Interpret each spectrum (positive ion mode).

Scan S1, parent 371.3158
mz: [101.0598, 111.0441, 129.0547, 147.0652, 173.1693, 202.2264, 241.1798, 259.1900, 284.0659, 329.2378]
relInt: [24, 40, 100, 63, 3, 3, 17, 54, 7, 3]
ion: ["C5H9O2+", "C6H7O2+", "C6H9O3+", "C6H11O4+", null, null, "C14H25O3+", "C14H27O4+", null, null]
Result: [M+H]+ of C22H42O4. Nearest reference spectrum Di(2-ethylhexyl) adipate, C(=O)(CCCCC(=O)OCC(CC)CCCC)OCC(CC)CCCC; the fit is partial, so an isomer is as likely. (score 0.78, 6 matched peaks). Eluted at 34.5 min.

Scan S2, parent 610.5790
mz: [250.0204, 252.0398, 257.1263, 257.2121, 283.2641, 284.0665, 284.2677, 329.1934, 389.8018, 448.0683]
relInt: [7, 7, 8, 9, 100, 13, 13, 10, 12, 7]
ion: [null, null, null, "C15H29O3+", "C18H35O2+", null, null, null, null, null]
Result: The ion is C38H76NO4+. Eluted at 37.8 min.
Candidates for C38H76NO4 [M]+, with the chance of each: bis(2-hexadecanoyloxyethyl)-dimethylazanium, CCCCCCCCCCCCCCCC(=O)OCC[N+](C)(C)CCOC(=O)CCCCCCCCCCCCCCC 0.20; something else 0.80

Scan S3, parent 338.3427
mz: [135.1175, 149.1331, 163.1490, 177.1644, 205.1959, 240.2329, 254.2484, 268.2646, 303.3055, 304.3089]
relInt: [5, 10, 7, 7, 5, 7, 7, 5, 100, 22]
ion: ["C10H15+", "C11H17+", "C12H19+", "C13H21+", null, "C15H30NO+ (loss of C7H14)", "C16H32NO+ (loss of C6H12)", "C17H34NO+ (loss of C5H10)", "C22H39+ (loss of H2O + NH3)", null]
Result: The ion is C22H44NO+. Eluted at 36.6 min.

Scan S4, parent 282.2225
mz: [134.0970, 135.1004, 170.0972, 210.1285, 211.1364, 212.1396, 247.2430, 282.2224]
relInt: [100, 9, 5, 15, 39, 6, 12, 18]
ion: ["C9H12N+", null, "C12H12N+", "C15H16N+ (loss of C5H12)", "C15H17N+•", null, null, "C20H28N+ precursor"]
Result: Ion C20H28N+, likely [M+H]+ of C20H27N; structure open. Class: Benzene and substituted derivatives. Eluted at 30.5 min.
Candidates for C20H27N [M+H]+, with the chance of each: N-phenyl-4-(2,4,4-trimethylpentan-2-yl)aniline, CC(C)(C)CC(C)(C)c1ccc(Nc2ccccc2)cc1 0.32; DBDPA, CC(C)(C)c1ccc(Nc2ccc(C(C)(C)C)cc2)cc1 0.04; something else 0.64

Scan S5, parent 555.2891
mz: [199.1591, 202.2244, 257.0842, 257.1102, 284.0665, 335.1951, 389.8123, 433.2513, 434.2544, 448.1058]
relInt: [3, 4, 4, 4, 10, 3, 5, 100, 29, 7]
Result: No confident match or formula. Eluted at 32.7 min.

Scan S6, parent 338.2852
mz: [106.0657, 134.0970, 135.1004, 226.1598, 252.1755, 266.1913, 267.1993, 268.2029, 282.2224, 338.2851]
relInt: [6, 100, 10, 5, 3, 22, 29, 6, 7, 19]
ion: ["C7H8N+", "C9H12N+", null, "C16H20N+", null, "C19H24N+ (loss of C5H12)", "C19H25N+•", null, "C20H28N+ (loss of C4H8)", "C24H36N+ precursor"]
Result: The ion is C24H36N+. Eluted at 34.0 min.

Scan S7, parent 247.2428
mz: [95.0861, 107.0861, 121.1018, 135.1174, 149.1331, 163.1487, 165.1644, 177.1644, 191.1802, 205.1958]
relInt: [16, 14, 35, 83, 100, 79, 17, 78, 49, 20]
ion: ["C7H11+", "C8H11+", "C9H13+", "C10H15+", "C11H17+ (loss of C7H14)", "C12H19+ (loss of C6H12)", "C12H21+ (loss of C6H10)", "C13H21+ (loss of C5H10)", "C14H23+ (loss of C4H8)", "C15H25+ (loss of C3H6)"]
Result: The ion is C18H31+. May be an in-source fragment. Eluted at 30.0 min.

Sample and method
Species named by the depositors: Actinobacteria
Study: Awakening ancient polar Actinobacteria: diversity, evolution and specialized metabolite potential
MassIVE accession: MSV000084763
